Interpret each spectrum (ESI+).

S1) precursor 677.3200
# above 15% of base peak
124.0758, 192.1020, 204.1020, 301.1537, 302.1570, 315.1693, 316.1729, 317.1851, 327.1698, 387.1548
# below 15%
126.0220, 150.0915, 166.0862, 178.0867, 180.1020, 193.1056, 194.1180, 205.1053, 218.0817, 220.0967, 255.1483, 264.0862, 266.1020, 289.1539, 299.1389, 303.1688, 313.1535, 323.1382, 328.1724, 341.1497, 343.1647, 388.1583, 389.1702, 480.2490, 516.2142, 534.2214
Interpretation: No confident match or formula. Retention time: 4.2 min.

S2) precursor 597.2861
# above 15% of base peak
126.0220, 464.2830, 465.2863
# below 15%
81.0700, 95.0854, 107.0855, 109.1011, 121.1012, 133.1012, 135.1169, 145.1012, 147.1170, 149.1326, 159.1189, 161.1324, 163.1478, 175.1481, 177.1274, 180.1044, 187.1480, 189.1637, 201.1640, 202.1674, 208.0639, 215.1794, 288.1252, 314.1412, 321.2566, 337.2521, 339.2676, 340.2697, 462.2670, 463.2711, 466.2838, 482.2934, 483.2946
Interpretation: [M+NH4]+ of C26H45NO9S2: Taurochenodeoxycholic acid 3-sulfate, CC(CCC(=O)NCCS(=O)(=O)O)C1CCC2C3C(O)CC4CC(OS(=O)(=O)O)CCC4(C)C3CCC12C, or an isomer much like it. Class: Steroids and steroid derivatives. Retention time: 4.2 min.
Structure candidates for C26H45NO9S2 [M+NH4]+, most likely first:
- Taurochenodeoxycholic acid 3-sulfate, CC(CCC(=O)NCCS(=O)(=O)O)C1CCC2C3C(O)CC4CC(OS(=O)(=O)O)CCC4(C)C3CCC12C, p=0.38
- Taurochenodeoxycholic acid 7-sulfate, CC(CCC(=O)NCCS(=O)(=O)O)C1CCC2C3C(OS(=O)(=O)O)CC4CC(O)CCC4(C)C3CCC12C, p=0.12
- taurodeoxycholic acid 3-sulfate, CC(CCC(=O)NCCS(=O)(=O)O)C1CCC2C3CCC4CC(OS(=O)(=O)O)CCC4(C)C3CC(O)C12C, p=0.09
- not listed, p=0.41
Annotated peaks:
- 81.0700: C6H9+
- 95.0854: C7H11+
- 107.0855: C8H11+
- 121.1012: C9H13+
- 126.0220: C2H8NO3S+
- 133.1012: C10H13+
- 135.1169: C10H15+
- 147.1170: C11H15+
- 149.1326: C11H17+
- 161.1324: C12H17+
- 175.1481: C13H19+
- 189.1637: C14H21+
- 201.1640: C15H21+
- 208.0639: C7H14NO4S+
- 215.1794: C16H23+
- 339.2676: C24H35O+
- 462.2670: C22H40NO9+
- 466.2838: C22H44NO7S+
- 482.2934: C23H48NO5S2+

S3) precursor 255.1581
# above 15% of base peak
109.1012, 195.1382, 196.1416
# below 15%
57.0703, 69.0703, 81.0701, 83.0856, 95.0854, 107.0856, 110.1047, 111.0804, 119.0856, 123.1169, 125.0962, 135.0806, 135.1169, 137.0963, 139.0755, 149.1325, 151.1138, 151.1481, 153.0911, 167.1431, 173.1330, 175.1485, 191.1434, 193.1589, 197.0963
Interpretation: Ion formula C14H23O4+; adduct and structure open. Retention time: 4.2 min.
Annotated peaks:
- 57.0703: C4H9+
- 95.0854: C7H11+
- 109.1012: C8H13+
- 125.0962: C8H13O+
- 137.0963: C9H13O+
- 139.0755: C8H11O2+
- 149.1325: C11H17+
- 151.1481: C11H19+
- 167.1431: C11H19O+
- 191.1434: C13H19O+
- 193.1589: C13H21O+
- 195.1382: C12H19O2+

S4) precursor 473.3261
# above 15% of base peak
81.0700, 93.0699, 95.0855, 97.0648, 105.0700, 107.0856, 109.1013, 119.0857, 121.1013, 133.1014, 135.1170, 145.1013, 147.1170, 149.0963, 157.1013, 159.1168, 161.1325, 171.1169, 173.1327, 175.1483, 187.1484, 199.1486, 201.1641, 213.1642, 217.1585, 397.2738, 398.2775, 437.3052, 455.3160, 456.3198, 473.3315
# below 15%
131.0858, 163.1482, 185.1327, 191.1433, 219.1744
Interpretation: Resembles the [M+H-H2O]+ spectrum of Asiatic Acid (CC1CCC2(C(=O)O)CCC3(C)C(=CCC4C5(C)CC(O)C(O)C(C)(CO)C5CCC43C)C2C1C, m/z 471.3469); the precursor differs by +O -CH2. Ion formula C29H45O5+. The link is tentative. Retention time: 4.3 min.
Annotated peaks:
- 81.0700: C6H9+
- 93.0699: C7H9+
- 95.0855: C7H11+
- 97.0648: C6H9O+
- 105.0700: C8H9+
- 107.0856: C8H11+
- 109.1013: C8H13+
- 119.0857: C9H11+
- 121.1013: C9H13+
- 131.0858: C10H11+
- 133.1014: C10H13+
- 135.1170: C10H15+
- 145.1013: C11H13+
- 147.1170: C11H15+
- 149.0963: C10H13O+
- 157.1013: C12H13+
- 159.1168: C12H15+
- 161.1325: C12H17+
- 163.1482: C12H19+
- 171.1169: C13H15+
- 173.1327: C13H17+
- 175.1483: C13H19+
- 187.1484: C14H19+
- 191.1433: C13H19O+
- 199.1486: C15H19+
- 201.1641: C15H21+
- 213.1642: C16H21+
- 217.1585: C15H21O+
- 219.1744: C15H23O+
- 437.3052: C29H41O3+
- 455.3160: C29H43O4+
- 473.3315: precursor

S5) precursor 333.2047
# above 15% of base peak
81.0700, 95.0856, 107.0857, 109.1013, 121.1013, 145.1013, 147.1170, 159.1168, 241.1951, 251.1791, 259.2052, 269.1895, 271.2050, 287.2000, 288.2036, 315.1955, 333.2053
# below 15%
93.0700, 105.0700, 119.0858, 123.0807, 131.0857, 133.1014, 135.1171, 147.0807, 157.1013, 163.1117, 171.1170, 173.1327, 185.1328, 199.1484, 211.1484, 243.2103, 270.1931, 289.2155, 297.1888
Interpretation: C20H29O4+; most likely C20H28O4 as [M+H]+. No structure assigned. Class: Prenol lipids. Retention time: 4.3 min.
Annotated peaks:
- 81.0700: C6H9+
- 93.0700: C7H9+
- 95.0856: C7H11+
- 105.0700: C8H9+
- 107.0857: C8H11+
- 109.1013: C8H13+
- 119.0858: C9H11+
- 121.1013: C9H13+
- 123.0807: C8H11O+
- 131.0857: C10H11+
- 133.1014: C10H13+
- 135.1171: C10H15+
- 145.1013: C11H13+
- 147.0807: C10H11O+
- 147.1170: C11H15+
- 157.1013: C12H13+
- 159.1168: C12H15+
- 163.1117: C11H15O+
- 171.1170: C13H15+
- 173.1327: C13H17+
- 185.1328: C14H17+
- 199.1484: C15H19+
- 211.1484: C16H19+
- 241.1951: C18H25+
- 243.2103: C18H27+
- 251.1791: C19H23+
- 259.2052: C18H27O+
- 269.1895: C19H25O+
- 271.2050: C19H27O+
- 287.2000: C19H27O2+
- 289.2155: C19H29O2+
- 315.1955: C20H27O3+
- 333.2053: precursor

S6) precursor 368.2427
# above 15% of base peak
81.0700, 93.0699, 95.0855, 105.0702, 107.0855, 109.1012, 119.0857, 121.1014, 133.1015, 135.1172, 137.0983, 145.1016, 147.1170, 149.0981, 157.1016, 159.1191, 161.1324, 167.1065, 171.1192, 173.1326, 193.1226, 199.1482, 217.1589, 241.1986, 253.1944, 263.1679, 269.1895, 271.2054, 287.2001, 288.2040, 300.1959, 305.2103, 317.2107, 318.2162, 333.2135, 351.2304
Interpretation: Ion formula C20H34NO5+; adduct and structure open. Retention time: 4.3 min.
Annotated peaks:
- 81.0700: C6H9+
- 93.0699: C7H9+
- 95.0855: C7H11+
- 105.0702: C8H9+
- 107.0855: C8H11+
- 109.1012: C8H13+
- 119.0857: C9H11+
- 121.1014: C9H13+
- 133.1015: C10H13+
- 135.1172: C10H15+
- 145.1016: C11H13+
- 147.1170: C11H15+
- 157.1016: C12H13+
- 161.1324: C12H17+
- 167.1065: C10H15O2+
- 173.1326: C13H17+
- 193.1226: C12H17O2+
- 199.1482: C15H19+
- 217.1589: C15H21O+
- 253.1944: C19H25+
- 263.1679: C19H21N+•
- 269.1895: C19H25O+
- 271.2054: C19H27O+
- 287.2001: C19H27O2+
- 300.1959: C19H26NO2+
- 305.2103: C19H29O3+

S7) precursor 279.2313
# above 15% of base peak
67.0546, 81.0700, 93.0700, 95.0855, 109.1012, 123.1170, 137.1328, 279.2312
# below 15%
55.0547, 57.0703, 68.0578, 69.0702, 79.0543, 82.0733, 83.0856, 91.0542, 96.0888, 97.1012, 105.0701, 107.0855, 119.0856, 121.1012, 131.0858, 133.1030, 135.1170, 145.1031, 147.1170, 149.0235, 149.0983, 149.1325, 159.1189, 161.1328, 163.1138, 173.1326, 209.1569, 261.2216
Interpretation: Ion formula C18H31O2+; adduct and structure open. Class: Fatty Acyls. Retention time: 4.3 min.
Annotated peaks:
- 55.0547: C4H7+
- 57.0703: C4H9+
- 67.0546: C5H7+
- 69.0702: C5H9+
- 79.0543: C6H7+
- 81.0700: C6H9+
- 83.0856: C6H11+
- 91.0542: C7H7+
- 93.0700: C7H9+
- 95.0855: C7H11+
- 97.1012: C7H13+
- 105.0701: C8H9+
- 107.0855: C8H11+
- 109.1012: C8H13+
- 119.0856: C9H11+
- 121.1012: C9H13+
- 123.1170: C9H15+
- 131.0858: C10H11+
- 135.1170: C10H15+
- 137.1328: C10H17+
- 147.1170: C11H15+
- 149.1325: C11H17+
- 161.1328: C12H17+
- 261.2216: C18H29O+
- 279.2312: precursor

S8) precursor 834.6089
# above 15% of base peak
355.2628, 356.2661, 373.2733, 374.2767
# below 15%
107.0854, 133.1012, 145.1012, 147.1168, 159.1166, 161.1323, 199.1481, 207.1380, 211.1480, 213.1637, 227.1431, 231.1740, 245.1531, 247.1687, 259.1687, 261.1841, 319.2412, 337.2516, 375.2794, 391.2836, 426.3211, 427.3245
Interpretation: Best ion formula, uncertain: C48H84NO10+. Retention time: 4.3 min.
Annotated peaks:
- 147.1168: C11H15+
- 159.1166: C12H15+
- 213.1637: C16H21+
- 245.1531: C16H21O2+
- 247.1687: C16H23O2+
- 337.2516: C24H33O+
- 355.2628: C24H35O2+
- 373.2733: C24H37O3+
- 391.2836: C24H39O4+
- 426.3211: C24H44NO5+

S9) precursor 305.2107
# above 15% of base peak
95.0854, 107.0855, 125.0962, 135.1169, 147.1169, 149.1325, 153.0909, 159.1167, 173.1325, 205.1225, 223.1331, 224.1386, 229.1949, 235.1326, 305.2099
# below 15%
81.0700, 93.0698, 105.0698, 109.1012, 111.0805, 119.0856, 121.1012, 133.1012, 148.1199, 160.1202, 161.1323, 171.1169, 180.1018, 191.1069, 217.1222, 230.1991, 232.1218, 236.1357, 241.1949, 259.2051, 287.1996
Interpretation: Ion formula C19H29O3+; adduct and structure open. Retention time: 4.4 min.
Annotated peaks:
- 81.0700: C6H9+
- 93.0698: C7H9+
- 95.0854: C7H11+
- 105.0698: C8H9+
- 107.0855: C8H11+
- 109.1012: C8H13+
- 111.0805: C7H11O+
- 119.0856: C9H11+
- 121.1012: C9H13+
- 125.0962: C8H13O+
- 133.1012: C10H13+
- 135.1169: C10H15+
- 147.1169: C11H15+
- 149.1325: C11H17+
- 153.0909: C9H13O2+
- 159.1167: C12H15+
- 161.1323: C12H17+
- 171.1169: C13H15+
- 173.1325: C13H17+
- 191.1069: C12H15O2+
- 205.1225: C13H17O2+
- 217.1222: C14H17O2+
- 223.1331: C13H19O3+
- 229.1949: C17H25+
- 235.1326: C14H19O3+
- 241.1949: C18H25+
- 259.2051: C18H27O+
- 287.1996: C19H27O2+
- 305.2099: precursor

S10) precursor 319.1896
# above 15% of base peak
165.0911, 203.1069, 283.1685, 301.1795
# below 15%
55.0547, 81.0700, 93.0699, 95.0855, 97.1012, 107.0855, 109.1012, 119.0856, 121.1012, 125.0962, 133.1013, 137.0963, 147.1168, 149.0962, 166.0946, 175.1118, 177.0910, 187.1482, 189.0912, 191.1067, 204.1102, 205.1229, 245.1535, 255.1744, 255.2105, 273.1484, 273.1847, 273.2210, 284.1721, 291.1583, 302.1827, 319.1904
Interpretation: Ion formula C19H27O4+; adduct and structure open. Retention time: 4.4 min.
Annotated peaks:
- 93.0699: C7H9+
- 97.1012: C7H13+
- 107.0855: C8H11+
- 109.1012: C8H13+
- 125.0962: C8H13O+
- 137.0963: C9H13O+
- 149.0962: C10H13O+
- 165.0911: C10H13O2+
- 177.0910: C11H13O2+
- 187.1482: C14H19+
- 189.0912: C12H13O2+
- 191.1067: C12H15O2+
- 203.1069: C13H15O2+
- 205.1229: C13H17O2+
- 255.1744: C18H23O+
- 273.1847: C18H25O2+
- 283.1685: C19H23O2+
- 301.1795: C19H25O3+
- 319.1904: precursor

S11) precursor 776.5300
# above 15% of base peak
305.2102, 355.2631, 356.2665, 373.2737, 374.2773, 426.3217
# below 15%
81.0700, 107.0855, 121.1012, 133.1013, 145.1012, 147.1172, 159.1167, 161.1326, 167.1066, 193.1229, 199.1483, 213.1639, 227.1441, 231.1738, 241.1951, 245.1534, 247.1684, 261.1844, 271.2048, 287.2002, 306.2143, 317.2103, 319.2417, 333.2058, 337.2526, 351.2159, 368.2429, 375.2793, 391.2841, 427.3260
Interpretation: No confident match or formula. Retention time: 4.4 min.

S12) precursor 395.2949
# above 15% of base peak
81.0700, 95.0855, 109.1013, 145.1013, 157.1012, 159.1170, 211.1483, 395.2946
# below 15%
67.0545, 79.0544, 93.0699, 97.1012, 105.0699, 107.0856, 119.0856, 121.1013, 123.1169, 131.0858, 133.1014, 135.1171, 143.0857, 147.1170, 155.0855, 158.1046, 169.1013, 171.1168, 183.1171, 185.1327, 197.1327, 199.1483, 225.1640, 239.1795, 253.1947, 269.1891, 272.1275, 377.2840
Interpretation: Ion formula C27H39O2+; adduct and structure open. Class: Steroids and steroid derivatives. Retention time: 4.4 min.
Annotated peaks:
- 67.0545: C5H7+
- 79.0544: C6H7+
- 81.0700: C6H9+
- 93.0699: C7H9+
- 95.0855: C7H11+
- 97.1012: C7H13+
- 105.0699: C8H9+
- 107.0856: C8H11+
- 109.1013: C8H13+
- 119.0856: C9H11+
- 121.1013: C9H13+
- 123.1169: C9H15+
- 131.0858: C10H11+
- 133.1014: C10H13+
- 135.1171: C10H15+
- 143.0857: C11H11+
- 145.1013: C11H13+
- 147.1170: C11H15+
- 155.0855: C12H11+
- 157.1012: C12H13+
- 159.1170: C12H15+
- 169.1013: C13H13+
- 171.1168: C13H15+
- 183.1171: C14H15+
- 185.1327: C14H17+
- 197.1327: C15H17+
- 199.1483: C15H19+
- 211.1483: C16H19+
- 225.1640: C17H21+
- 239.1795: C18H23+
- 253.1947: C19H25+
- 269.1891: C19H25O+
- 377.2840: C27H37O+
- 395.2946: precursor

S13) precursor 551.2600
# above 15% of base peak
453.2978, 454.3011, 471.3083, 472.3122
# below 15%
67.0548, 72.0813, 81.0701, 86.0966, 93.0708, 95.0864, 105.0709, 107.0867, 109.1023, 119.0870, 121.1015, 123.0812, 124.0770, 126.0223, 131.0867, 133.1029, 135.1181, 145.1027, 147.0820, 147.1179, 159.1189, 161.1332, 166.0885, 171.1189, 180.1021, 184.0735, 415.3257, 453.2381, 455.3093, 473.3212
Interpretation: C27H44NaO8S+; most likely C27H44O8S as [M+Na]+. No structure assigned. Class: Steroids and steroid derivatives. Retention time: 4.5 min.
Annotated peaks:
- 81.0701: C6H9+
- 95.0864: C7H11+
- 107.0867: C8H11+
- 109.1023: C8H13+
- 121.1015: C9H13+
- 453.2978: C27H42NaO4+
- 471.3083: C27H44NaO5+

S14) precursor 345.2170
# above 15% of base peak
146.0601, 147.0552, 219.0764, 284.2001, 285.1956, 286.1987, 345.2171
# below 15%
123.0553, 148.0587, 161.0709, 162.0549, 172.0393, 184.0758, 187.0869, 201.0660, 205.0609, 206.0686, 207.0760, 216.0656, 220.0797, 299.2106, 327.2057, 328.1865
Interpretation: C20H29N2O3+; most likely C20H28N2O3 as [M+H]+. No structure assigned. Retention time: 4.5 min.
Annotated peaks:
- 146.0601: C9H8NO+
- 147.0552: C8H7N2O+
- 161.0709: C9H9N2O+
- 162.0549: C9H8NO2+
- 172.0393: C10H6NO2+
- 184.0758: C12H10NO+
- 205.0609: C10H9N2O3+
- 206.0686: C10H10N2O3+•
- 207.0760: C10H11N2O3+
- 216.0656: C12H10NO3+
- 219.0764: C11H11N2O3+
- 284.2001: C19H26NO+
- 285.1956: C18H25N2O+
- 345.2171: precursor

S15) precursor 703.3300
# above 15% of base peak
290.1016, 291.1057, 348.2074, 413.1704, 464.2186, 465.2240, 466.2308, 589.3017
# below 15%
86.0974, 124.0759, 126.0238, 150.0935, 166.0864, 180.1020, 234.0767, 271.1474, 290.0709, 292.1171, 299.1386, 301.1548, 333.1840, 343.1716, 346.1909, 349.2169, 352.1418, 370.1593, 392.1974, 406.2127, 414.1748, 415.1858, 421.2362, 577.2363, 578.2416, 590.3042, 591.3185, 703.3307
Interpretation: No annotation. Retention time: 4.5 min.

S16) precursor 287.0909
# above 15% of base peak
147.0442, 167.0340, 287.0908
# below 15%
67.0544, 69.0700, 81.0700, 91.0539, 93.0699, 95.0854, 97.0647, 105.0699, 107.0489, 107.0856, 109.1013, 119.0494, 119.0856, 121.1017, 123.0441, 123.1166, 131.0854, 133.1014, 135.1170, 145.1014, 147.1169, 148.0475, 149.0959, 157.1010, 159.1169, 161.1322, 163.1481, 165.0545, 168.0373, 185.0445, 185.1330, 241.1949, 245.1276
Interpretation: Level 3: C16H14O5 | [M+H]+ | Sakuranetin or isomer | COc1cc(O)c2c(c1)OC(c1ccc(O)cc1)CC2=O. Belongs to Phenylpropanoids and polyketides > Flavonoids. Retention time: 4.5 min.
Annotated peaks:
- 91.0539: C7H7+
- 107.0489: C7H7O+
- 119.0494: C8H7O+
- 123.0441: C7H7O2+
- 147.0442: C9H7O2+
- 165.0545: C9H9O3+
- 167.0340: C8H7O4+
- 287.0908: precursor

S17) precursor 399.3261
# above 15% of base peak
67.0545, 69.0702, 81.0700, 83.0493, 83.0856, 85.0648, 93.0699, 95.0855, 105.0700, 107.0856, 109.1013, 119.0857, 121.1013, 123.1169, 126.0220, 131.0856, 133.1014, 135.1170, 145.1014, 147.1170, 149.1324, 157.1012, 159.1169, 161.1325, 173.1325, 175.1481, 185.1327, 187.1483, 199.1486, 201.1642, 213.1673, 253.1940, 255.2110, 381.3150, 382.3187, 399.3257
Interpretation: Best ion formula, uncertain: C27H43O2+. Retention time: 4.5 min.
Annotated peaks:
- 67.0545: C5H7+
- 69.0702: C5H9+
- 81.0700: C6H9+
- 83.0493: C5H7O+
- 83.0856: C6H11+
- 85.0648: C5H9O+
- 93.0699: C7H9+
- 95.0855: C7H11+
- 105.0700: C8H9+
- 107.0856: C8H11+
- 109.1013: C8H13+
- 119.0857: C9H11+
- 121.1013: C9H13+
- 123.1169: C9H15+
- 131.0856: C10H11+
- 133.1014: C10H13+
- 135.1170: C10H15+
- 145.1014: C11H13+
- 147.1170: C11H15+
- 149.1324: C11H17+
- 157.1012: C12H13+
- 159.1169: C12H15+
- 161.1325: C12H17+
- 173.1325: C13H17+
- 175.1481: C13H19+
- 185.1327: C14H17+
- 187.1483: C14H19+
- 199.1486: C15H19+
- 201.1642: C15H21+
- 253.1940: C19H25+
- 255.2110: C19H27+
- 381.3150: C27H41O+
- 399.3257: precursor

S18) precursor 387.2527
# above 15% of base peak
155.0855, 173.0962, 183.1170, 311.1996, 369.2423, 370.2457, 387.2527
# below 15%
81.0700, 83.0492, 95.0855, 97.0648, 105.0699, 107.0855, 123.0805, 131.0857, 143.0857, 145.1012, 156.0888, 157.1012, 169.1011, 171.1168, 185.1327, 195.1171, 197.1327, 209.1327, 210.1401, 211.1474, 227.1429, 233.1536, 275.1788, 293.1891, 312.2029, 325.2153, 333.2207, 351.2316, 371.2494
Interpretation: Ion formula C24H35O4+; adduct and structure open. Class: Steroids and steroid derivatives. Retention time: 4.5 min.
Structure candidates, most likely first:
- 12alpha-hydroxy-3-oxochola-4,6-dien-24-oate, CC(CCC(=O)O)C1CCC2C3C=CC4=CC(=O)CCC4(C)C3CC(O)C12C as [M+H]+, p=0.30
- 7alpha,12alpha-dihydroxy-3-oxochol-4-en-24-oate, CC(CCC(=O)O)C1CCC2C3C(O)CC4=CC(=O)CCC4(C)C3CC(O)C12C as [M+H-H2O]+, p=0.05
- not listed, p=0.65
Annotated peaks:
- 81.0700: C6H9+
- 83.0492: C5H7O+
- 95.0855: C7H11+
- 97.0648: C6H9O+
- 105.0699: C8H9+
- 107.0855: C8H11+
- 123.0805: C8H11O+
- 131.0857: C10H11+
- 143.0857: C11H11+
- 145.1012: C11H13+
- 155.0855: C12H11+
- 157.1012: C12H13+
- 169.1011: C13H13+
- 171.1168: C13H15+
- 173.0962: C12H13O+
- 183.1170: C14H15+
- 185.1327: C14H17+
- 195.1171: C15H15+
- 197.1327: C15H17+
- 209.1327: C16H17+
- 210.1401: C16H18+•
- 211.1474: C16H19+
- 227.1429: C16H19O+
- 233.1536: C15H21O2+
- 275.1788: C21H23+
- 293.1891: C21H25O+
- 311.1996: C21H27O2+
- 325.2153: C22H29O2+
- 333.2207: C24H29O+
- 351.2316: C24H31O2+
- 369.2423: C24H33O3+
- 387.2527: precursor

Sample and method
Species: Mus musculus
MS platform: Q Exactive
Preparation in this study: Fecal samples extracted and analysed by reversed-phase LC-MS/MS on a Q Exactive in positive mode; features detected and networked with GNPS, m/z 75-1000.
Method: RPLC positive mode Q Exactive
Genotype: Ldlr knockout
Medium: high-fat diet
Time: age 14 weeks
Health: obstructive sleep apnea model
Treatment: intermittent hypoxia and hypercapnia
Material: feces
Dataset: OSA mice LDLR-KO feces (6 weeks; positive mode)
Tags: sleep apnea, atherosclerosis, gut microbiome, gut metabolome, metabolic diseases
